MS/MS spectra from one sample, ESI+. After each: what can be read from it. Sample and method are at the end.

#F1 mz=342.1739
57.070 (int. 13) [C4H9+]
69.070 (int. 18) [C5H9+]
81.070 (int. 9) [C6H9+]
85.029 (int. 10) [C4H5O2+]
88.039 (int. 40) [C3H6NO2+]
93.070 (int. 8) [C7H9+]
95.086 (int. 10) [C7H11+]
105.070 (int. 13) [C8H9+]
119.086 (int. 12) [C9H11+]
123.026 (int. 50) [C7H7S+]
137.042 (int. 13) [C8H9S+]
151.022 (int. 18) [C8H7OS+]
153.037 (int. 10) [C8H9OS+]
159.117 (int. 8) [C12H15+]
161.133 (int. 15) [C12H17+]
169.032 (int. 15) [C8H9O2S+]
175.148 (int. 8) [C13H19+]
193.159 (int. 40) [C13H21O+]
207.120 (int. 53) [C13H19S+]
220.170 (int. 37) [C14H22NO+]
221.154 (int. 100) [C14H21O2+]
235.115 (int. 17) [C14H19OS+]
237.131 (int. 45) [C14H21OS+]
238.180 (int. 17) [C14H24NO2+]
253.126 (int. 88) [C14H21O2S+]
278.157 (int. 13) [C16H24NOS+]
324.162 (int. 10) [C17H26NO3S+]
342.174 (int. 71) [C17H28NO4S+ (precursor)]
Annotation: Ion C17H28NO4S+, likely [M+H]+ of C17H27NO4S; structure open. Estimated probability 0.72. Elutes at 4.0 min.

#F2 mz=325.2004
67.055 (int. 15) [C5H7+]
79.054 (int. 12) [C6H7+]
81.070 (int. 23) [C6H9+]
85.029 (int. 15) [C4H5O2+]
93.070 (int. 19) [C7H9+]
95.086 (int. 22) [C7H11+]
105.070 (int. 13) [C8H9+]
107.086 (int. 19) [C8H11+]
119.086 (int. 15) [C9H11+]
121.101 (int. 18) [C9H13+]
123.081 (int. 23) [C8H11O+]
131.086 (int. 17) [C10H11+]
133.101 (int. 17) [C10H13+]
145.101 (int. 20) [C11H13+]
159.117 (int. 13) [C12H15+]
173.096 (int. 13) [C12H13O+]
187.112 (int. 15)
191.107 (int. 19) [C12H15O2+]
225.164 (int. 27) [C17H21+]
243.175 (int. 27) [C17H23O+]
253.159 (int. 27) [C18H21O+]
261.185 (int. 26) [C17H25O2+]
266.085 (int. 13)
271.169 (int. 79) [C18H23O2+]
289.180 (int. 100) [C18H25O3+]
307.190 (int. 46) [C18H27O4+]
308.131 (int. 29)
325.200 (int. 19) [C18H29O5+ (precursor)]
Annotation: Ion formula C18H29O5+; adduct and structure open. Estimated probability 0.99. Elutes at 4.0 min.

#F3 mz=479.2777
57.034 (int. 6) [C3H5O+]
69.034 (int. 6) [C4H5O+]
73.029 (int. 6) [C3H5O2+]
85.029 (int. 10) [C4H5O2+]
97.028 (int. 11) [C5H5O2+]
115.039 (int. 8) [C5H7O3+]
123.055 (int. 100) [C6H7N2O+]
146.060 (int. 14) [C9H8NO+]
160.076 (int. 18) [C10H10NO+]
174.092 (int. 11) [C11H12NO+]
188.107 (int. 5) [C12H14NO+]
255.098 (int. 50) [C11H15N2O5+]
258.221 (int. 5) [C18H28N+]
284.200 (int. 9) [C19H26NO+]
286.216 (int. 67) [C19H28NO+]
287.220 (int. 8)
302.211 (int. 11) [C19H28NO2+]
303.191 (int. 11) [C14H27N2O5+]
304.226 (int. 10) [C19H30NO2+]
312.195 (int. 10) [C20H26NO2+]
330.206 (int. 82) [C20H28NO3+]
331.210 (int. 7)
347.233 (int. 47) [C20H31N2O3+]
418.259 (int. 93) [C24H36NO5+]
419.262 (int. 10)
462.249 (int. 40) [C25H36NO7+]
463.252 (int. 5)
479.277 (int. 18) [C25H39N2O7+ (precursor)]
Annotation: Ion formula C25H39N2O7+; adduct and structure open. Estimated probability 0.92. Elutes at 4.0 min.

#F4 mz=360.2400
67.055 (int. 17) [C5H7+]
69.070 (int. 12) [C5H9+]
81.070 (int. 28) [C6H9+]
85.029 (int. 85) [C4H5O2+]
87.044 (int. 12) [C4H7O2+]
93.070 (int. 16) [C7H9+]
95.086 (int. 30) [C7H11+]
105.070 (int. 12) [C8H9+]
107.086 (int. 18) [C8H11+]
109.101 (int. 16) [C8H13+]
119.086 (int. 15) [C9H11+]
121.101 (int. 15) [C9H13+]
123.081 (int. 13) [C8H11O+]
133.101 (int. 18) [C10H13+]
135.117 (int. 14) [C10H15+]
145.101 (int. 13) [C11H13+]
161.133 (int. 15) [C12H17+]
191.107 (int. 16) [C12H15O2+]
221.154 (int. 11)
225.165 (int. 11) [C17H21+]
243.174 (int. 15) [C17H23O+]
253.161 (int. 11)
261.185 (int. 26) [C17H25O2+]
271.169 (int. 53) [C18H23O2+]
279.196 (int. 11) [C17H27O3+]
289.180 (int. 100) [C18H25O3+]
307.190 (int. 79) [C18H27O4+]
325.202 (int. 20) [C18H29O5+]
Annotation: Level 3: CAR 11:1;O2 | C18H33NO6 | [M+H]+. Elutes at 4.0 min.

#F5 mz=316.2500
60.081 (int. 11) [C3H10N+]
85.029 (int. 100) [C4H5O2+]
95.086 (int. 3) [C7H11+]
99.044 (int. 4)
155.143 (int. 4) [C10H19O+]
257.175 (int. 8) [C14H25O4+]
316.248 (int. 34) [C17H34NO4+ (precursor)]
Annotation: CAR 10:0, C17H33NO4, [M+H]+ (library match). Class: acylcarnitine. Elutes at 4.1 min.

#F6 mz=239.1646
55.055 (int. 22) [C4H7+]
67.055 (int. 48) [C5H7+]
69.070 (int. 37) [C5H9+]
71.050 (int. 23) [C4H7O+]
81.070 (int. 47) [C6H9+]
83.086 (int. 26) [C6H11+]
87.044 (int. 100) [C4H7O2+]
91.054 (int. 23) [C7H7+]
93.070 (int. 32) [C7H9+]
95.086 (int. 58) [C7H11+]
105.070 (int. 26) [C8H9+]
107.086 (int. 24) [C8H11+]
109.101 (int. 43) [C8H13+]
115.039 (int. 72) [C5H7O3+]
119.086 (int. 41) [C9H11+]
123.081 (int. 28) [C8H11O+]
133.101 (int. 32) [C10H13+]
137.096 (int. 23) [C9H13O+]
147.117 (int. 23) [C11H15+]
161.133 (int. 45) [C12H17+]
175.148 (int. 34) [C13H19+]
182.090 (int. 25)
185.133 (int. 21) [C14H17+]
193.101 (int. 42)
193.159 (int. 26) [C13H21O+]
203.143 (int. 34) [C14H19O+]
221.154 (int. 59) [C14H21O2+]
239.164 (int. 41) [C14H23O3+ (precursor)]
Annotation: Ion formula C14H23O3+; adduct and structure open. Estimated probability 1.00. Elutes at 4.1 min.

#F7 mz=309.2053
67.055 (int. 24) [C5H7+]
81.070 (int. 57) [C6H9+]
85.029 (int. 50)
93.070 (int. 41) [C7H9+]
95.086 (int. 49) [C7H11+]
98.975 (int. 28)
105.070 (int. 32) [C8H9+]
107.086 (int. 45) [C8H11+]
109.101 (int. 38) [C8H13+]
119.086 (int. 35) [C9H11+]
121.101 (int. 40) [C9H13+]
131.086 (int. 27) [C10H11+]
133.101 (int. 41) [C10H13+]
135.117 (int. 29) [C10H15+]
145.101 (int. 100) [C11H13+]
147.117 (int. 37) [C11H15+]
149.133 (int. 52) [C11H17+]
159.117 (int. 24) [C12H15+]
161.133 (int. 28) [C12H17+]
190.987 (int. 38)
199.148 (int. 24) [C15H19+]
227.180 (int. 34) [C17H23+]
232.997 (int. 23)
245.154 (int. 32)
245.190 (int. 29) [C17H25O+]
263.201 (int. 27)
273.185 (int. 77) [C18H25O2+]
291.195 (int. 72)
Annotation: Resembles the [M+H-H2O]+ spectrum of a known compound (CC1CCC2(CO)C(C(=O)O)=CCCC2C1(C)CCC(CO)CCO, m/z 337.2373); the precursor differs by -C2H4. That gives C18H29O4+. Treat the relationship as a lead only. Elutes at 4.2 min.

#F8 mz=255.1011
69.070 (int. 4)
81.070 (int. 6)
93.070 (int. 4) [C7H9+]
95.049 (int. 4) [C6H7O+]
95.086 (int. 8)
105.034 (int. 65) [C7H5O+]
105.070 (int. 3)
107.086 (int. 5)
109.101 (int. 5)
119.086 (int. 4)
121.101 (int. 4)
123.055 (int. 10)
133.101 (int. 4)
135.081 (int. 4)
135.117 (int. 3)
149.133 (int. 4)
159.117 (int. 4)
161.133 (int. 5)
173.133 (int. 5)
177.055 (int. 10) [C10H9O3+]
191.143 (int. 5)
194.073 (int. 5)
195.138 (int. 10)
209.096 (int. 100) [C15H13O+]
210.100 (int. 6)
219.138 (int. 8)
237.148 (int. 7)
255.102 (int. 15) [C16H15O3+ (precursor)]
Annotation: Level 3: C16H14O3 | [M+H]+ | Ketoprofen or isomer | c1cc(C(=O)c2ccccc2)cc(C(C)C(=O)O)c1. (Benzenoids / Benzene and substituted derivatives). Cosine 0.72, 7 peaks. Elutes at 4.2 min.

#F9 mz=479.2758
73.029 (int. 8) [C3H5O2+]
85.029 (int. 6) [C4H5O2+]
97.029 (int. 29) [C5H5O2+]
123.055 (int. 100) [C6H7N2O+]
134.060 (int. 8) [C8H8NO+]
146.060 (int. 12) [C9H8NO+]
160.076 (int. 11) [C10H10NO+]
165.164 (int. 9) [C12H21+]
189.164 (int. 8) [C14H21+]
207.175 (int. 7) [C14H23O+]
255.098 (int. 29) [C11H15N2O5+]
258.222 (int. 14) [C18H28N+]
260.201 (int. 11) [C17H26NO+]
284.201 (int. 9) [C19H26NO+]
285.185 (int. 6) [C19H25O2+]
286.217 (int. 46) [C19H28NO+]
287.216 (int. 6)
301.227 (int. 6) [C19H29N2O+]
302.211 (int. 29) [C19H28NO2+]
304.227 (int. 17) [C19H30NO2+]
312.195 (int. 10) [C20H26NO2+]
329.222 (int. 11) [C20H29N2O2+]
330.206 (int. 79) [C20H28NO3+]
331.211 (int. 6)
347.234 (int. 42) [C20H31N2O3+]
418.259 (int. 54) [C24H36NO5+]
462.249 (int. 22) [C25H36NO7+]
479.275 (int. 14) [C25H39N2O7+ (precursor)]
Annotation: Ion formula C25H39N2O7+; adduct and structure open. Estimated probability 0.92. Elutes at 4.2 min.

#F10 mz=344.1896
57.070 (int. 5) [C4H9+]
67.055 (int. 5) [C5H7+]
69.070 (int. 5) [C5H9+]
71.086 (int. 5) [C5H11+]
76.022 (int. 5) [C2H6NS+]
77.006 (int. 71) [C2H5OS+]
79.055 (int. 7) [C6H7+]
81.070 (int. 9) [C6H9+]
93.070 (int. 7) [C7H9+]
94.032 (int. 67) [C2H8NOS+]
95.086 (int. 7) [C7H11+]
97.011 (int. 15) [C5H5S+]
99.026 (int. 7) [C5H7S+]
107.086 (int. 5) [C8H11+]
109.101 (int. 5) [C8H13+]
111.026 (int. 24) [C6H7S+]
121.101 (int. 6) [C9H13+]
140.143 (int. 7) [C9H18N+]
155.089 (int. 5) [C9H15S+]
161.133 (int. 6) [C12H17+]
194.190 (int. 13) [C13H24N+]
195.121 (int. 6) [C12H19S+]
209.136 (int. 57) [C13H21S+]
240.196 (int. 31) [C14H26NO2+]
255.141 (int. 10) [C14H23O2S+]
298.183 (int. 7) [C16H28NO2S+]
327.162 (int. 7) [C17H27O4S+]
344.190 (int. 100) [C17H30NO4S+ (precursor)]
Annotation: Ion formula C17H30NO4S+; adduct and structure open. Estimated probability 0.93. Elutes at 4.2 min.

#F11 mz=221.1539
67.055 (int. 9) [C5H7+]
79.055 (int. 10) [C6H7+]
81.070 (int. 13) [C6H9+]
91.054 (int. 15) [C7H7+]
93.070 (int. 16) [C7H9+]
95.086 (int. 10) [C7H11+]
105.034 (int. 100) [C7H5O+]
105.070 (int. 22) [C8H9+]
107.086 (int. 12) [C8H11+]
109.101 (int. 6) [C8H13+]
119.086 (int. 29) [C9H11+]
121.101 (int. 10) [C9H13+]
123.081 (int. 6) [C8H11O+]
133.101 (int. 14) [C10H13+]
143.086 (int. 7) [C11H11+]
147.081 (int. 11) [C10H11O+]
147.117 (int. 8) [C11H15+]
159.117 (int. 9) [C12H15+]
161.097 (int. 7) [C11H13O+]
161.133 (int. 49) [C12H17+]
175.112 (int. 6) [C12H15O+]
175.148 (int. 17) [C13H19+]
180.066 (int. 9)
181.072 (int. 7)
185.133 (int. 16) [C14H17+]
193.159 (int. 8) [C13H21O+]
203.144 (int. 19) [C14H19O+]
221.154 (int. 36) [C14H21O2+ (precursor)]
Annotation: Ion formula C14H21O2+; adduct and structure open. Estimated probability 1.00. Elutes at 4.2 min.

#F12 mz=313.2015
67.055 (int. 20) [C5H7+]
69.070 (int. 20) [C5H9+]
81.070 (int. 41) [C6H9+]
83.086 (int. 18) [C6H11+]
85.029 (int. 58) [C4H5O2+]
91.054 (int. 19) [C7H7+]
93.070 (int. 32) [C7H9+]
95.086 (int. 38) [C7H11+]
105.070 (int. 18) [C8H9+]
107.086 (int. 30) [C8H11+]
109.101 (int. 31) [C8H13+]
119.086 (int. 30) [C9H11+]
121.101 (int. 25) [C9H13+]
131.086 (int. 26) [C10H11+]
133.101 (int. 33) [C10H13+]
135.117 (int. 23) [C10H15+]
147.081 (int. 20) [C10H11O+]
147.117 (int. 38) [C11H15+]
149.096 (int. 20) [C10H13O+]
161.096 (int. 26) [C11H13O+]
189.164 (int. 18) [C14H21+]
213.164 (int. 41) [C16H21+]
217.159 (int. 20) [C15H21O+]
231.175 (int. 100) [C16H23O+]
241.159 (int. 19) [C17H21O+]
249.185 (int. 61) [C16H25O2+]
259.169 (int. 86) [C17H23O2+]
277.180 (int. 60) [C17H25O3+]
Annotation: Tentative composition C17H29O5+. Estimated probability 0.63. Elutes at 4.2 min.

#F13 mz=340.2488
58.066 (int. 64) [C3H8N+]
59.073 (int. 86)
60.081 (int. 10) [C3H10N+]
81.070 (int. 9) [C6H9+]
85.029 (int. 100) [C4H5O2+]
95.086 (int. 14) [C7H11+]
109.101 (int. 4) [C8H13+]
137.133 (int. 3)
144.102 (int. 5) [C7H14NO2+]
151.148 (int. 4) [C11H19+]
179.143 (int. 6) [C12H19O+]
197.154 (int. 4) [C12H21O2+]
281.174 (int. 8) [C16H25O4+]
340.249 (int. 48) [C19H34NO4+ (precursor)]
Annotation: [M+H]+ of CAR 12:2, C19H33NO4 (rule-based lipid annotation). Elutes at 4.2 min.

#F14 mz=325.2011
67.055 (int. 48) [C5H7+]
69.070 (int. 28) [C5H9+]
79.055 (int. 38) [C6H7+]
81.070 (int. 63) [C6H9+]
91.054 (int. 33) [C7H7+]
93.070 (int. 67) [C7H9+]
95.086 (int. 62) [C7H11+]
105.070 (int. 31) [C8H9+]
107.086 (int. 52) [C8H11+]
109.101 (int. 37) [C8H13+]
119.086 (int. 40) [C9H11+]
121.101 (int. 43) [C9H13+]
130.050 (int. 30)
131.086 (int. 33) [C10H11+]
133.101 (int. 45) [C10H13+]
135.117 (int. 28) [C10H15+]
145.101 (int. 36) [C11H13+]
147.117 (int. 29) [C11H15+]
149.096 (int. 28) [C10H13O+]
159.117 (int. 29) [C12H15+]
243.175 (int. 36) [C17H23O+]
247.170 (int. 33) [C16H23O2+]
261.185 (int. 100) [C17H25O2+]
265.180 (int. 53) [C16H25O3+]
271.170 (int. 41) [C18H23O2+]
279.195 (int. 28) [C17H27O3+]
289.180 (int. 82) [C18H25O3+]
307.190 (int. 74) [C18H27O4+]
Annotation: Ion formula C18H29O5+; adduct and structure open. Estimated probability 1.00. Elutes at 4.2 min.

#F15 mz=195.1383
67.055 (int. 10) [C5H7+]
79.055 (int. 39) [C6H7+]
81.070 (int. 23) [C6H9+]
83.049 (int. 9) [C5H7O+]
91.054 (int. 11) [C7H7+]
93.070 (int. 71) [C7H9+]
95.086 (int. 18) [C7H11+]
107.086 (int. 28) [C8H11+]
113.964 (int. 16)
121.029 (int. 30)
121.065 (int. 25) [C8H9O+]
121.101 (int. 11) [C9H13+]
125.060 (int. 10) [C7H9O2+]
131.086 (int. 7) [C10H11+]
131.974 (int. 10)
133.101 (int. 15) [C10H13+]
135.044 (int. 8)
135.081 (int. 19) [C9H11O+]
135.117 (int. 100) [C10H15+]
138.066 (int. 7)
139.076 (int. 9) [C8H11O2+]
149.133 (int. 21) [C11H17+]
150.008 (int. 12)
153.055 (int. 14)
159.117 (int. 13) [C12H15+]
177.055 (int. 12)
177.128 (int. 33) [C12H17O+]
195.138 (int. 14) [C12H19O2+ (precursor)]
Annotation: Ion formula C12H19O2+; adduct and structure open. Estimated probability 1.00. Elutes at 4.2 min.

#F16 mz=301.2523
67.055 (int. 11) [C5H7+]
79.055 (int. 14) [C6H7+]
81.070 (int. 28) [C6H9+]
83.086 (int. 11) [C6H11+]
93.070 (int. 25) [C7H9+]
95.086 (int. 28) [C7H11+]
107.086 (int. 25) [C8H11+]
109.101 (int. 23) [C8H13+]
119.086 (int. 12) [C9H11+]
121.101 (int. 24) [C9H13+]
123.117 (int. 10) [C9H15+]
133.101 (int. 12) [C10H13+]
135.117 (int. 28) [C10H15+]
145.101 (int. 11) [C11H13+]
147.117 (int. 20) [C11H15+]
149.133 (int. 16) [C11H17+]
159.117 (int. 12) [C12H15+]
161.133 (int. 21) [C12H17+]
163.148 (int. 41) [C12H19+]
165.091 (int. 14)
173.133 (int. 17) [C13H17+]
175.148 (int. 12) [C13H19+]
187.148 (int. 18) [C14H19+]
201.164 (int. 16) [C15H21+]
227.180 (int. 12) [C17H23+]
283.173 (int. 12)
283.242 (int. 100) [C21H31+]
301.252 (int. 71) [C21H33O+ (precursor)]
Annotation: Ion formula C21H33O+; adduct and structure open. Likely class: Steroids and steroid derivatives. Estimated probability 1.00. Elutes at 4.3 min.

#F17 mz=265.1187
81.070 (int. 4)
83.061 (int. 4) [C4H7N2+]
84.045 (int. 19) [C4H6NO+]
91.054 (int. 17) [C7H7+ benzyl/tropylium]
93.070 (int. 3)
95.086 (int. 4)
101.071 (int. 3) [C4H9N2O+]
107.086 (int. 3)
129.066 (int. 12) [C5H9N2O2+]
130.050 (int. 100) [C5H8NO3+ (*C(CCC(N)=O)C(=O)O)]
136.076 (int. 15) [C8H10NO+ (*NC(=O)Cc1ccccc1)]
147.077 (int. 11) [C5H11N2O3+ (*NC(CCC(N)=O)C(=O)O)]
Annotation: C13H16N2O4, seen as [M+H]+. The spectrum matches Phenylacetylglutamine, NC(=O)CCC(NC(=O)Cc1ccccc1)C(=O)O (MSI level 2). Belongs to Organic acids and derivatives > Carboxylic acids and derivatives. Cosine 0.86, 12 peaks. Elutes at 4.3 min.

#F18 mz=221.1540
67.055 (int. 7) [C5H7+]
69.070 (int. 6) [C5H9+]
79.055 (int. 10) [C6H7+]
81.070 (int. 12) [C6H9+]
91.054 (int. 22) [C7H7+]
93.070 (int. 15) [C7H9+]
95.086 (int. 12) [C7H11+]
105.034 (int. 100) [C7H5O+]
105.070 (int. 30) [C8H9+]
107.086 (int. 10) [C8H11+]
109.101 (int. 7) [C8H13+]
119.086 (int. 45) [C9H11+]
121.101 (int. 10) [C9H13+]
123.081 (int. 6) [C8H11O+]
133.101 (int. 24) [C10H13+]
137.096 (int. 7) [C9H13O+]
147.081 (int. 13) [C10H11O+]
147.117 (int. 9) [C11H15+]
151.076 (int. 10) [C9H11O2+]
159.117 (int. 7) [C12H15+]
161.096 (int. 8) [C11H13O+]
161.133 (int. 39) [C12H17+]
175.148 (int. 34) [C13H19+]
180.066 (int. 7)
185.133 (int. 13) [C14H17+]
193.159 (int. 8) [C13H21O+]
203.143 (int. 29) [C14H19O+]
221.154 (int. 35) [C14H21O2+ (precursor)]
Annotation: Ion formula C14H21O2+; adduct and structure open. Estimated probability 1.00. Elutes at 4.4 min.

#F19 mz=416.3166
76.040 (int. 100) [C2H6NO2+]
81.070 (int. 14) [C6H9+]
85.065 (int. 20) [C5H9O+]
93.070 (int. 7) [C7H9+]
95.086 (int. 13) [C7H11+]
105.070 (int. 6) [C8H9+]
107.086 (int. 12) [C8H11+]
109.101 (int. 10) [C8H13+]
119.086 (int. 6) [C9H11+]
121.101 (int. 10) [C9H13+]
133.101 (int. 7) [C10H13+]
135.117 (int. 13) [C10H15+]
145.101 (int. 5) [C11H13+]
147.117 (int. 9) [C11H15+]
149.133 (int. 8) [C11H17+]
159.117 (int. 8) [C12H15+]
161.133 (int. 9) [C12H17+]
163.148 (int. 5) [C12H19+]
175.148 (int. 6)
187.148 (int. 8) [C14H19+]
201.164 (int. 5)
213.164 (int. 12) [C16H21+]
215.180 (int. 6) [C16H23+]
227.180 (int. 6) [C17H23+]
229.195 (int. 6)
323.273 (int. 35) [C24H35+]
341.285 (int. 20) [C24H37O+]
416.316 (int. 27) [C26H42NO3+ (precursor)]
Annotation: Level 2: Glycolithocholic acid | C26H43NO4 | [M+H-H2O]+ | C1CC2CC(O)CCC2(C)C2CCC3(C)C(C(C)CCC(=O)NCC(=O)O)CCC3C12. Compound class: Lipids and lipid-like molecules > Steroids and steroid derivatives. Elutes at 4.4 min.

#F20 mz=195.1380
57.070 (int. 7) [C4H9+]
67.055 (int. 8) [C5H7+]
69.070 (int. 5) [C5H9+]
79.055 (int. 44) [C6H7+]
81.070 (int. 16) [C6H9+]
83.049 (int. 9) [C5H7O+]
91.054 (int. 9) [C7H7+]
93.070 (int. 75) [C7H9+]
95.086 (int. 12) [C7H11+]
97.065 (int. 5) [C6H9O+]
107.086 (int. 26) [C8H11+]
113.964 (int. 7)
117.070 (int. 5) [C9H9+]
121.029 (int. 8)
121.065 (int. 23) [C8H9O+]
121.101 (int. 5) [C9H13+]
125.060 (int. 11) [C7H9O2+]
131.086 (int. 4) [C10H11+]
133.101 (int. 14) [C10H13+]
135.081 (int. 14) [C9H11O+]
135.117 (int. 100) [C10H15+]
139.076 (int. 9) [C8H11O2+]
149.133 (int. 16) [C11H17+]
150.007 (int. 4)
153.091 (int. 5) [C9H13O2+]
159.117 (int. 11) [C12H15+]
177.128 (int. 26) [C12H17O+]
195.138 (int. 10) [C12H19O2+ (precursor)]
Annotation: Ion formula C12H19O2+; adduct and structure open. Estimated probability 1.00. Elutes at 4.4 min.

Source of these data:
Organism: Homo sapiens
Mass spectrometer: Q Exactive
Material: urine
Extract: methanol
Clinical group: healthy
Method: C18 positive ESI, Q Exactive
Study: Amerindians UrbanizationGradient
Keywords: feces, urine, skin, urban
